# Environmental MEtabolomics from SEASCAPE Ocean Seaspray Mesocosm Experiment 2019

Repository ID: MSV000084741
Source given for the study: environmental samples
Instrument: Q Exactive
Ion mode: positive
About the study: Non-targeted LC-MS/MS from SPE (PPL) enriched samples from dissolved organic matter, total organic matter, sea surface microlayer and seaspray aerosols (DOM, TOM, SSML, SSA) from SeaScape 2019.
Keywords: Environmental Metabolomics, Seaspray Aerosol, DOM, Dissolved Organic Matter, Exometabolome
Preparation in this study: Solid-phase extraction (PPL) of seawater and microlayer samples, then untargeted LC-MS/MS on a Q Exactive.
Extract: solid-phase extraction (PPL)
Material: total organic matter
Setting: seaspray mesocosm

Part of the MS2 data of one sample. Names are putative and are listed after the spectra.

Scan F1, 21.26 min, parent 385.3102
69.0698 10.60 C5H9+
81.0697 12.55 C6H9+
95.0851 9.15 C7H11+
97.1010 96.08 C7H13+
109.1011 7.93 C8H13+
121.1008 5.34 C9H13+
123.1163 5.84 C9H15+
133.1007 7.68 C10H13+
135.1161 7.81 C10H15+
157.1006 7.19 C12H13+
159.1175 9.04 C12H15+
163.1111 5.57 C11H15O+
175.1118 8.57 C12H15O+
189.1270 5.30 C13H17O+
253.1950 10.76 C19H25+
269.1889 6.26
271.2050 13.97 C19H27O+
289.2155 5.67 C19H29O2+ loss of C7H12
311.2374 7.13 C22H31O+ loss of C4H10O
349.2916 6.38
367.2994 30.02 C26H39O+ loss of H2O
385.3105 100.00 precursor
Scan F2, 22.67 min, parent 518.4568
67.0539 3.18
69.0697 3.56
79.0540 4.10 C6H7+
81.0697 8.93 C6H9+
83.0851 3.82
91.0540 3.27
93.0698 5.38 C7H9+
94.0649 6.51 C6H8N+
95.0852 9.67 C7H11+
107.0854 4.24 C8H11+
109.1008 6.32 C8H13+
119.0853 7.44 C9H11+
121.1007 4.31 C9H13+
133.1008 5.24 C10H13+
135.1168 3.58
238.2167 8.16 C15H28NO+
248.2378 4.06 C17H30N+
250.2534 8.45 C17H32N+
262.2530 100.00 C18H32N+
280.2636 18.68 C18H34NO+
454.4400 10.09 C32H56N+ loss of CH2O2 + H2O
470.4359 5.37 C32H56NO+ loss of CH4O2
Scan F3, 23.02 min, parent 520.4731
81.0697 3.38
93.0698 3.11
95.0853 4.44 C7H11+
107.0852 2.21
109.1009 3.12
121.1010 3.10
238.2166 5.51 C15H28NO+
252.2687 12.46 C17H34N+
264.2687 100.00 C18H34N+
282.2794 15.39 C18H36NO+
456.4564 9.13 C32H58N+ loss of CH2O2 + H2O
472.4505 3.89
484.4500 3.52
Scan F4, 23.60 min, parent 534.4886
81.0697 4.04 C6H9+
83.0852 2.04
95.0850 6.87 C7H11+
97.1008 2.11
107.0855 2.06
109.1012 2.92
121.1009 2.79
252.2325 2.15
252.2684 10.10 C17H34N+
264.2687 100.00 C18H34N+
278.2851 3.25
282.2788 17.02 C18H36NO+
470.4709 8.40 C33H60N+ loss of CH2O2 + H2O
486.4800 3.98
498.4818 3.08

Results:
F1 (385.3102): Composition C26H41O2+; not identified further.
F2 (518.4568): Composition C33H60NO3+; not identified further.
F3 (520.4731): Fragments are those of a ceramide. Mass fits Cer 18:1;O2/15:2, C33H61NO3, as [M+H]+.
F4 (534.4886): Fragments are those of a ceramide. Mass fits Cer 18:1;O2/16:2, C34H63NO3, as [M+H]+.
